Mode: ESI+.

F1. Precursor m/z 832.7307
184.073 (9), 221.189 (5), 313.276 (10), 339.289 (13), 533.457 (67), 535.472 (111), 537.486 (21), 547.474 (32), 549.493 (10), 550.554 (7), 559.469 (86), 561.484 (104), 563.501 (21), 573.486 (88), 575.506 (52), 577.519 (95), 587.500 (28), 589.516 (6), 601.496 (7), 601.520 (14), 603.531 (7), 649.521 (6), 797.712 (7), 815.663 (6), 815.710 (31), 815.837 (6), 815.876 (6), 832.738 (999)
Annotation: Main product ions: 577.519 C37H69O4+, 573.486 C37H65O4+, 561.484 C36H65O4+, 559.469 C36H63O4+, 535.472 C34H63O4+, 533.457 C34H61O4+. Best ion formula, uncertain: C52H98NO6+. Elutes at 607 s.

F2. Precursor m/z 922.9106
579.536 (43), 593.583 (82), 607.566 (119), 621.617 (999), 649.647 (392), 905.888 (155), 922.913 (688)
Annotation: Best ion formula, uncertain: C59H120NO5+. Elutes at 730 s.

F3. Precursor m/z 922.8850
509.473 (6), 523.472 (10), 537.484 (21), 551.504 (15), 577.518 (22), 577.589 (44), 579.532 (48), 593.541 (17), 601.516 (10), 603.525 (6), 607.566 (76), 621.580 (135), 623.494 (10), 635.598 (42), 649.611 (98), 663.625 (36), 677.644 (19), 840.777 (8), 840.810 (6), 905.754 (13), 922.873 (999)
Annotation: C58H116NO6+; most likely C58H112O6 as [M+NH4]+. No structure assigned. Confidence 0.95. Elutes at 688 s.

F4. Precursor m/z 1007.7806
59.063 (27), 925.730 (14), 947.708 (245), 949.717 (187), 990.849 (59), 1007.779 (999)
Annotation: Ion formula C65H103N2O6+; adduct and structure open. This ion alone may not settle the call. Confidence 0.96. Elutes at 589 s.

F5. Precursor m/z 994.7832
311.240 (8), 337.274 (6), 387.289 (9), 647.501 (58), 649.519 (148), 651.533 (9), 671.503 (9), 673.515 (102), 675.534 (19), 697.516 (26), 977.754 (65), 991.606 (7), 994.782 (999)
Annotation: [M+NH4]+ of TG 62:13, C65H100O6 (rule-based lipid annotation). Sum composition; the individual chains are not resolved. Elutes at 598 s.

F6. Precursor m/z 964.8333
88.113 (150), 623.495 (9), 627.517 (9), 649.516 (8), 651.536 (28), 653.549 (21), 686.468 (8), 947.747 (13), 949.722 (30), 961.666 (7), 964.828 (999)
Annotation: Fragment formulas: 653.549 C43H73O4+, 651.536 C43H71O4+, 649.516 C43H69O4+. Ion formula C62H110NO6+; adduct and structure open. Likely class: Glycerolipids. Confidence 0.93. Elutes at 598 s.

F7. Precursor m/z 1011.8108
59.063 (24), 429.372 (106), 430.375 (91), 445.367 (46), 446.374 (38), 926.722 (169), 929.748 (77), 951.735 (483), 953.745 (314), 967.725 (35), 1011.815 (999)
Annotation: Ion formula C65H107N2O6+; adduct and structure open. This ion alone may not settle the call. Confidence 0.96. Elutes at 611 s.

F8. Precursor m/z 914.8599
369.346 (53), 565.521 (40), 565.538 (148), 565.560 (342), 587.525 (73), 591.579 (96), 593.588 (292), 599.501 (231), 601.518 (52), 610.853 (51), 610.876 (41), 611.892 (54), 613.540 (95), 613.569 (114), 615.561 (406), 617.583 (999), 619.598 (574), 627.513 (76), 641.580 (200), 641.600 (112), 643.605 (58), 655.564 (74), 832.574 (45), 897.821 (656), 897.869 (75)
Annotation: Ion formula C59H112NO5+; adduct and structure open. Confidence 0.93. Elutes at 671 s.

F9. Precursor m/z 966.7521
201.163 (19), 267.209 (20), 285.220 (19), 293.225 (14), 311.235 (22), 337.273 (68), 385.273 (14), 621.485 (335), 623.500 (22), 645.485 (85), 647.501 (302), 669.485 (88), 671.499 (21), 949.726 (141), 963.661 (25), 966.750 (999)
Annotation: triacylglycerol; TG 60:13; C63H96O6; [M+NH4]+. Elutes at 585 s.

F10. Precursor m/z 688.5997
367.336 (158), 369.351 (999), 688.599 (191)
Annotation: Fragments: 369.351 C27H45+, 367.336 C27H43+. cholesteryl ester; CE 20:5; C47H74O2; [M+NH4]+. Double-bond position and branching are not determined. Elutes at 625 s.

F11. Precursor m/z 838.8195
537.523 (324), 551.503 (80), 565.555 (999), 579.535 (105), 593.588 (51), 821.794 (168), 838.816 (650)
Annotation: Best ion formula, uncertain: C53H108NO5+. Elutes at 676 s.

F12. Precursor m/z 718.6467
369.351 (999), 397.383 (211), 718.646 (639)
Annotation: Fragments are those of a cholesteryl ester. Mass fits CE 22:4, C49H80O2, as [M+NH4]+. Elutes at 656 s.

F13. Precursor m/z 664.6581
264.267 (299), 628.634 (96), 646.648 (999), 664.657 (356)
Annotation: C43H86NO3+; most likely C43H85NO3 as [M+H]+. No structure assigned. Confidence 0.96. Elutes at 550 s.

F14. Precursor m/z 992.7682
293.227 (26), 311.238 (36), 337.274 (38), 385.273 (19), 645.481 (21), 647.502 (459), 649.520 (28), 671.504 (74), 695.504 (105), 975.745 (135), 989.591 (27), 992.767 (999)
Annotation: Peaks explained: 975.745 C65H99O6+, 695.504 C47H67O4+, 671.504 C45H67O4+, 647.502 C43H67O4+. triacylglycerol; TG 62:14; C65H98O6; [M+NH4]+. Elutes at 591 s.

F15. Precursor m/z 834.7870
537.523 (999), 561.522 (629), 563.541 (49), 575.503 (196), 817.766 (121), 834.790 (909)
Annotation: C53H104NO5+; most likely C53H100O5 as [M+NH4]+. No structure assigned. Confidence 1.00. Elutes at 650 s.

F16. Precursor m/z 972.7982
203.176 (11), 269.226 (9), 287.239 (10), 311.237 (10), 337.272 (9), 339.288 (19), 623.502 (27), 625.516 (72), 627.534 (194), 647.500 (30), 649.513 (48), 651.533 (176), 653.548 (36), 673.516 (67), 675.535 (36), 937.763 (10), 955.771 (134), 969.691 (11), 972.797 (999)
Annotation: Level 3: TG 60:10 | C63H102O6 | [M+NH4]+. Elutes at 614 s.

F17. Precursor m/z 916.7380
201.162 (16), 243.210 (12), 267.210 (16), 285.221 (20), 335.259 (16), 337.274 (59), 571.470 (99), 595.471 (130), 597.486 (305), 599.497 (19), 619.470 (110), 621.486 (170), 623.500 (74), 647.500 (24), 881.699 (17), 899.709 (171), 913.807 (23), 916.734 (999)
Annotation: Lipid: TG 56:10 (C59H94O6, [M+NH4]+). Elutes at 582 s.

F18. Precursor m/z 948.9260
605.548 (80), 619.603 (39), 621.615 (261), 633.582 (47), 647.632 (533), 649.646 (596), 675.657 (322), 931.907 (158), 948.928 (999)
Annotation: Best ion formula, uncertain: C61H122NO5+. Elutes at 731 s.

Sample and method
Species: Mus musculus
Sample: time: 16 weeks of age; treatment: high-fat diet plus streptozotocin; strain: C57BL/6; material: plasma
Title: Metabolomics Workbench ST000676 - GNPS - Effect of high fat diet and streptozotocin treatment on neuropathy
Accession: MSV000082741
